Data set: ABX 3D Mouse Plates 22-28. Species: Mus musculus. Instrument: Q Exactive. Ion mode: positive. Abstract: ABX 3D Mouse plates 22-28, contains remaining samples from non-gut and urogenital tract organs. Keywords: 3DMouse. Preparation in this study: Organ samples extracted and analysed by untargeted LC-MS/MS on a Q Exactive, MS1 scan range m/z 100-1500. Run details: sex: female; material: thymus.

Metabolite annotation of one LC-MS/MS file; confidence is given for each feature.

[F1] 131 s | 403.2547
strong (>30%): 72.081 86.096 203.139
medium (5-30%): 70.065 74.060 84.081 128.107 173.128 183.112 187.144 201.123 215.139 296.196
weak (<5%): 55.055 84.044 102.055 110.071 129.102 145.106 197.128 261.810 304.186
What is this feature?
C18H35N4O6+; most likely C18H34N4O6 as [M+H]+. No structure assigned. Likely class: Polypeptides.
Peak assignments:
  70.065 C4H8N+
  72.081 C4H10N+
  74.060 C3H8NO+
  84.081 C5H10N+
  86.096 C5H12N+
  128.107 C7H14NO+
  173.128 C8H17N2O2+
  183.112 C9H15N2O2+
  187.144 C9H19N2O2+
  201.123 C9H17N2O3+
  203.139 C9H19N2O3+
  215.139 C10H19N2O3+
  296.196 C15H26N3O3+

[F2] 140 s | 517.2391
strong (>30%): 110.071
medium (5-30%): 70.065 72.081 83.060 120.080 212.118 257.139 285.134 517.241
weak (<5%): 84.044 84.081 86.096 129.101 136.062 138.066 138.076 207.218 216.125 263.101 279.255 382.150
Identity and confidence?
C24H33N6O7+; most likely C24H32N6O7 as [M+H]+. No structure assigned. Likely class: Polypeptides.
Peak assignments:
  70.065 C4H8N+
  72.081 C4H10N+
  83.060 C4H7N2+
  86.096 C5H12N+
  110.071 C5H8N3+
  120.080 C8H10N+
  212.118 C13H14N3+
  257.139 C14H17N4O+
  517.241 precursor
Ranked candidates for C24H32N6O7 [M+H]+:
  CC(C)C(NC(=O)C(Cc1ccccc1)NC(=O)C(N)Cc1cnc[nH]1)C(=O)NC(CC(=O)O)C(=O)O (in silico), p=0.10
  CC(C)C(NC(=O)C(CC(=O)O)NC(=O)C(Cc1ccccc1)NC(=O)C(N)Cc1cnc[nH]1)C(=O)O (in silico), p=0.08
  other, p=0.82

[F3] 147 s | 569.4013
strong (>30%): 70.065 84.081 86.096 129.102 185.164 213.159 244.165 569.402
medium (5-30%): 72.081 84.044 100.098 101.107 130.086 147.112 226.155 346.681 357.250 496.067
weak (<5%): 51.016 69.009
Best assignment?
C28H53N6O6+; most likely C28H52N6O6 as [M+H]+. No structure assigned. Likely class: Polypeptides.
Peak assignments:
  69.009 C2HN2O+
  70.065 C4H8N+
  72.081 C4H10N+
  84.044 C4H6NO+
  84.081 C5H10N+
  86.096 C5H12N+
  101.107 C5H13N2+
  129.102 C6H13N2O+
  130.086 C6H12NO2+
  147.112 C6H15N2O2+
  185.164 C10H21N2O+
  213.159 C11H21N2O2+
  226.155 C11H20N3O2+
  244.165 C11H22N3O3+
  357.250 C17H33N4O4+
  569.402 precursor

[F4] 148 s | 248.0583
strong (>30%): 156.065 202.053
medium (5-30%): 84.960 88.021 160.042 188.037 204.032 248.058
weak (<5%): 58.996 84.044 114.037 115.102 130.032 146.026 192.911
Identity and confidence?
Formula only (level 4): C9H13NO5S, [M+H]+.
Peak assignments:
  88.021 C3H6NS+
  156.065 C7H10NO3+ (C2H4O2S lost)
  160.042 C6H10NO2S+ (C3H4O3 lost)
  188.037 C7H10NO3S+ (C2H4O2 lost)
  202.053 C8H12NO3S+ (CH2O2 lost)
  204.032 C7H10NO4S+ (C2H4O lost)
  248.058 precursor

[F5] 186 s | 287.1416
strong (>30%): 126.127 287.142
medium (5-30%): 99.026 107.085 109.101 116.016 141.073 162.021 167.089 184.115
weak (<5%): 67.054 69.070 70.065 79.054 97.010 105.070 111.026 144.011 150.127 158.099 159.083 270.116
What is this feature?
Best ion formula, uncertain: C13H23N2O3S+. Likely class: Carboxylic acids and derivatives.
Peak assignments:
  67.054 C5H7+
  79.054 C6H7+
  99.026 C5H7S+
  107.085 C8H11+
  109.101 C8H13+
  111.026 C6H7S+
  116.016 C4H6NOS+
  126.127 C8H16N+
  141.073 C8H13S+
  144.011 C5H6NO2S+
  159.083 C8H15OS+
  162.021 C5H8NO3S+
  167.089 C10H15S+
  184.115 C10H18NS+
  270.116 C13H20NO3S+ (NH3 lost)
  287.142 precursor

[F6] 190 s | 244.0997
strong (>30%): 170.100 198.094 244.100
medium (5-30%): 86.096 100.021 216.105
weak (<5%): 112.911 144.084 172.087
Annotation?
C11H18NO3S+; most likely C11H17NO3S as [M+H]+. No structure assigned.
Peak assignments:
  86.096 C5H12N+
  100.021 C4H6NS+
  144.084 C7H14NS+
  170.100 C9H16NS+ (C2H2O3 lost)
  198.094 C10H16NOS+ (CH2O2 lost)
  216.105 C10H18NO2S+ (CO lost)
  244.100 precursor

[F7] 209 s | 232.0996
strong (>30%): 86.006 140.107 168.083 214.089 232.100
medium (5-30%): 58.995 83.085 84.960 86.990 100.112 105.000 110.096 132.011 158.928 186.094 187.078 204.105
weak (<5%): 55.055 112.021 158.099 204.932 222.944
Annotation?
Best ion formula, uncertain: C10H18NO3S+.
Peak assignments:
  55.055 C4H7+
  58.995 C2H3S+
  83.085 C6H11+
  86.006 C3H4NS+
  86.990 C3H3OS+
  100.112 C6H14N+
  105.000 C3H5O2S+
  110.096 C7H12N+
  112.021 C5H6NS+
  132.011 C4H6NO2S+
  140.107 C8H14NO+ (C2H4O2S lost)
  158.099 C8H16NS+ (C2H2O3 lost)
  168.083 C9H14NS+ (CH2O2 + H2O lost)
  186.094 C9H16NOS+ (CH2O2 lost)
  187.078 C9H15O2S+ (CH3NO lost)
  204.105 C9H18NO2S+ (CO lost)
  214.089 C10H16NO2S+ (H2O lost)
  232.100 precursor
Ranked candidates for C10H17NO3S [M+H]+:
  CCCCCC(=O)C1NC(C(=O)O)CS1 (in silico), p=0.17
  other, p=0.83

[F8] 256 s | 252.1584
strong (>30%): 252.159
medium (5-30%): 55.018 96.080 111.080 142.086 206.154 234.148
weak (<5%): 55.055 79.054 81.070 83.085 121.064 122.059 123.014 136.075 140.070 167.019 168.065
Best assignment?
C14H22NO3+; most likely C14H21NO3 as [M+H]+. No structure assigned.
Peak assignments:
  55.018 C3H3O+
  55.055 C4H7+
  79.054 C6H7+
  81.070 C6H9+
  83.085 C6H11+
  96.080 C6H10N+
  111.080 C7H11O+
  136.075 C8H10NO+
  140.070 C7H10NO2+
  142.086 C7H12NO2+
  168.065 C8H10NO3+ (C6H12 lost)
  206.154 C13H20NO+ (CH2O2 lost)
  234.148 C14H20NO2+ (H2O lost)
  252.159 precursor

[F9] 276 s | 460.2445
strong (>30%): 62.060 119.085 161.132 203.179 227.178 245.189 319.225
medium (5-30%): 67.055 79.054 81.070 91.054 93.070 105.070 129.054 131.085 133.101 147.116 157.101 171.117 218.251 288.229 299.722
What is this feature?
Fragments are those of a lysophosphatidylethanolamine. Mass fits LPE 17:4, C22H38NO7P, as [M+H]+. The chain is known only by its carbons and double bonds.
Peak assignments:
  62.060 C2H8NO+
  67.055 C5H7+
  79.054 C6H7+
  81.070 C6H9+
  91.054 C7H7+
  93.070 C7H9+
  105.070 C8H9+
  119.085 C9H11+
  129.054 C6H9O3+
  131.085 C10H11+
  133.101 C10H13+
  147.116 C11H15+
  157.101 C12H13+
  161.132 C12H17+
  171.117 C13H15+
  203.179 C15H23+
  245.189 C17H25O+
  319.225 C20H31O3+

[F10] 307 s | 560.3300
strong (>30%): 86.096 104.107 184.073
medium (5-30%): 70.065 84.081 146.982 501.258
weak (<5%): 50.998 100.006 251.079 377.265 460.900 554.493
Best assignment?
Composition C26H52NNaO8P+; not identified further. Likely class: Glycerophospholipids. Another ion of the same compound would help confirm this.
Peak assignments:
  70.065 C4H8N+
  84.081 C5H10N+
  86.096 C5H12N+
  104.107 C5H14NO+
  146.982 C2H5NaO4P+
  377.265 C21H38NaO4+
  501.258 C23H43NaO8P+ (C3H9N lost)

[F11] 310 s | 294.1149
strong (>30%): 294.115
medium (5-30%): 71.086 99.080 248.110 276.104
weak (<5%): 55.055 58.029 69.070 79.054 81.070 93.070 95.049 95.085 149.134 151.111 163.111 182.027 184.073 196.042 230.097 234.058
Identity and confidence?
Formula only (level 4): C15H19NO3S, [M+H]+.
Peak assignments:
  55.055 C4H7+
  58.029 C2H4NO+
  69.070 C5H9+
  71.086 C5H11+
  79.054 C6H7+
  81.070 C6H9+
  93.070 C7H9+
  95.049 C6H7O+
  95.085 C7H11+
  99.080 C6H11O+
  151.111 C10H15O+
  163.111 C11H15O+
  182.027 C8H8NO2S+
  196.042 C9H10NO2S+ (C6H10O lost)
  234.058 C12H12NO2S+ (C3H8O lost)
  248.110 C14H18NOS+ (CH2O2 lost)
  276.104 C15H18NO2S+ (H2O lost)
  294.115 precursor

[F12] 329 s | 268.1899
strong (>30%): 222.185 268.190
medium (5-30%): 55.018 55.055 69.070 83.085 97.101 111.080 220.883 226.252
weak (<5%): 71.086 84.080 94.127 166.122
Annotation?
C15H26NO3+; most likely C15H25NO3 as [M+H]+. No structure assigned. Likely class: Carboxylic acids and derivatives.
Peak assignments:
  55.018 C3H3O+
  55.055 C4H7+
  69.070 C5H9+
  71.086 C5H11+
  83.085 C6H11+
  84.080 C5H10N+
  97.101 C7H13+
  111.080 C7H11O+
  166.122 C10H16NO+
  222.185 C14H24NO+ (CH2O2 lost)
  268.190 precursor

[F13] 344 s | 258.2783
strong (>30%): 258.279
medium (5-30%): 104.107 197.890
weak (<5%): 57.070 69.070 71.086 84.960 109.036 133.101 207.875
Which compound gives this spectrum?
Composition C16H36NO+; not identified further.
Peak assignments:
  57.070 C4H9+
  69.070 C5H9+
  71.086 C5H11+
  104.107 C5H14NO+
  258.279 precursor

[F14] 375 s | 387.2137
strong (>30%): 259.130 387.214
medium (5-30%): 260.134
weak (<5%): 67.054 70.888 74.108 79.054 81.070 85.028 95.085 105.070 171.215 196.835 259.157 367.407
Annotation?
C21H32NaO5+; most likely C21H32O5 as [M+Na]+. No structure assigned.
Peak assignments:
  67.054 C5H7+
  79.054 C6H7+
  85.028 C4H5O2+
  105.070 C8H9+
  259.130 C14H20NaO3+
  387.214 precursor

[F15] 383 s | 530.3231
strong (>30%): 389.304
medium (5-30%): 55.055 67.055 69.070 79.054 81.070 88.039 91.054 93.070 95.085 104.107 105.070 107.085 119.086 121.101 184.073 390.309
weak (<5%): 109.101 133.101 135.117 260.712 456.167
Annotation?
Composition C27H49NO7P+; not identified further. Likely class: Glycerophospholipids.
Peak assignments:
  55.055 C4H7+
  67.055 C5H7+
  69.070 C5H9+
  79.054 C6H7+
  81.070 C6H9+
  88.039 C3H6NO2+
  91.054 C7H7+
  93.070 C7H9+
  95.085 C7H11+
  104.107 C5H14NO+
  105.070 C8H9+
  107.085 C8H11+
  119.086 C9H11+
  121.101 C9H13+
  133.101 C10H13+
  184.073 C5H15NO4P+
  389.304 C25H41O3+

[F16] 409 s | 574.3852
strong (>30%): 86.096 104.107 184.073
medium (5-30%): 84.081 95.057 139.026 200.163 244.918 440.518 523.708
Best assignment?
Level 3: LPC 22:3 | C30H56NO7P | [M+H]+. The chain is known only by its carbons and double bonds.
Peak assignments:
  84.081 C5H10N+
  86.096 C5H12N+
  104.107 C5H14NO+
  184.073 C5H15NO4P+

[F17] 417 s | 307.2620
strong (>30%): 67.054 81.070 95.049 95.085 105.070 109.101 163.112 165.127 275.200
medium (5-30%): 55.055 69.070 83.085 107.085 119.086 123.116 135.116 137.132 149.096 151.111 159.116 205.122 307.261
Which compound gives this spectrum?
Composition C20H35O2+; not identified further.
Peak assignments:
  55.055 C4H7+
  67.054 C5H7+
  69.070 C5H9+
  81.070 C6H9+
  83.085 C6H11+
  95.049 C6H7O+
  95.085 C7H11+
  105.070 C8H9+
  107.085 C8H11+
  109.101 C8H13+
  119.086 C9H11+
  123.116 C9H15+
  135.116 C10H15+
  137.132 C10H17+
  149.096 C10H13O+
  151.111 C10H15O+
  159.116 C12H15+
  163.112 C11H15O+
  165.127 C11H17O+
  307.261 precursor

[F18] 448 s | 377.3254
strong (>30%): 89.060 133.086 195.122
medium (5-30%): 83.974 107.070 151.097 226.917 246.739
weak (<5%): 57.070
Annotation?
C21H45O5+; most likely C21H44O5 as [M+H]+. No structure assigned. Likely class: Organooxygen compounds.
Peak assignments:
  57.070 C4H9+
  107.070 C4H11O3+
  151.097 C6H15O4+
  195.122 C8H19O5+
Ranked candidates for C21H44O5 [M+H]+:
  2-[2-[2-(2-tridecoxyethoxy)ethoxy]ethoxy]ethanol, CCCCCCCCCCCCCOCCOCCOCCOCCO, p=0.46
  2-[2-[2-[2-(11-methyldodecoxy)ethoxy]ethoxy]ethoxy]ethanol, CC(C)CCCCCCCCCCOCCOCCOCCOCCO, p=0.03
  other, p=0.51

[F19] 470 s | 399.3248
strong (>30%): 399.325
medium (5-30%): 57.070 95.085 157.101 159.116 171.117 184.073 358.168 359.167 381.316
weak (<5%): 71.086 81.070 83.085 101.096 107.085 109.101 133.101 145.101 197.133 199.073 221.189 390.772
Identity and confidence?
Formula only (level 4): ion C27H43O2+; adduct uncertain.
Peak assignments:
  57.070 C4H9+
  71.086 C5H11+
  81.070 C6H9+
  83.085 C6H11+
  95.085 C7H11+
  101.096 C6H13O+
  107.085 C8H11+
  109.101 C8H13+
  133.101 C10H13+
  145.101 C11H13+
  157.101 C12H13+
  159.116 C12H15+
  171.117 C13H15+
  197.133 C15H17+
  221.189 C15H25O+
  381.316 C27H41O+ (H2O lost)
  399.325 precursor

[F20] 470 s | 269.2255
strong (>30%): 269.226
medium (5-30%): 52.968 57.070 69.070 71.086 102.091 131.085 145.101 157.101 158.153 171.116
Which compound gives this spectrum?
Composition C20H29+; not identified further.
Peak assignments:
  57.070 C4H9+
  69.070 C5H9+
  71.086 C5H11+
  131.085 C10H11+
  145.101 C11H13+
  157.101 C12H13+
  171.116 C13H15+ (C7H14 lost)
  269.226 precursor

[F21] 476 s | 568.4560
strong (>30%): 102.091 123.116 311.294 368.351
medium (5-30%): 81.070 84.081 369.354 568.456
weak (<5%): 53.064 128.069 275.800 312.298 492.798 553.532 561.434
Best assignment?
C33H62NO6+; most likely C33H61NO6 as [M+H]+. No structure assigned. Likely class: Fatty Acyls.
Peak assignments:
  81.070 C6H9+
  84.081 C5H10N+
  102.091 C5H12NO+
  123.116 C9H15+
  311.294 C20H39O2+
  368.351 C23H46NO2+
  568.456 precursor
Ranked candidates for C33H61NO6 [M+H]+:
  CCCCCCCCCCCCCCCCCC(=O)OCCN1C(C)(C)CC(OC(=O)CCC(=O)O)CC1(C)C (in silico), p=0.22
  other, p=0.78

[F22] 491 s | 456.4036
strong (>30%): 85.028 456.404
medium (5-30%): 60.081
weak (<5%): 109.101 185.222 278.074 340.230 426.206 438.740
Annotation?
Composition C27H54NO4+; not identified further. Likely class: Fatty Acyls.
Peak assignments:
  60.081 C3H10N+
  85.028 C4H5O2+
  456.404 precursor

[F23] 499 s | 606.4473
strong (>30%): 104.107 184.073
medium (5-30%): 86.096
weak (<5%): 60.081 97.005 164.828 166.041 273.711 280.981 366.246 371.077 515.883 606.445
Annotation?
Level 3: LPC 24:1 | C32H64NO7P | [M+H]+. Double-bond position and branching are not determined.
Peak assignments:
  86.096 C5H12N+
  104.107 C5H14NO+
  184.073 C5H15NO4P+
  606.445 precursor

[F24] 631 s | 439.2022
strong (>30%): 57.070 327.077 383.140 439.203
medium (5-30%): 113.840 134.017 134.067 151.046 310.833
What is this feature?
C26H32O4P+; most likely C26H31O4P as [M+H]+. No structure assigned.
Peak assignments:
  57.070 C4H9+
  327.077 C18H16O4P+
  383.140 C22H24O4P+ (C4H8 lost)
  439.203 precursor
Ranked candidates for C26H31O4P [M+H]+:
  bis(4-tert-butylphenyl) phenyl phosphate, CC(C)(C)c1ccc(OP(=O)(Oc2ccccc2)Oc2ccc(C(C)(C)C)cc2)cc1, p=0.16
  bis(2-tert-butylphenyl) phenyl phosphate, CC(C)(C)c1ccccc1OP(=O)(Oc1ccccc1)Oc1ccccc1C(C)(C)C, p=0.15
  (2,4-ditert-butylphenyl) diphenyl phosphate, CC(C)(C)c1ccc(OP(=O)(Oc2ccccc2)Oc2ccccc2)c(C(C)(C)C)c1, p=0.05
  bis(3-tert-butylphenyl) phenyl phosphate, CC(C)(C)c1cccc(OP(=O)(Oc2ccccc2)Oc2cccc(C(C)(C)C)c2)c1, p=0.03
  other, p=0.61
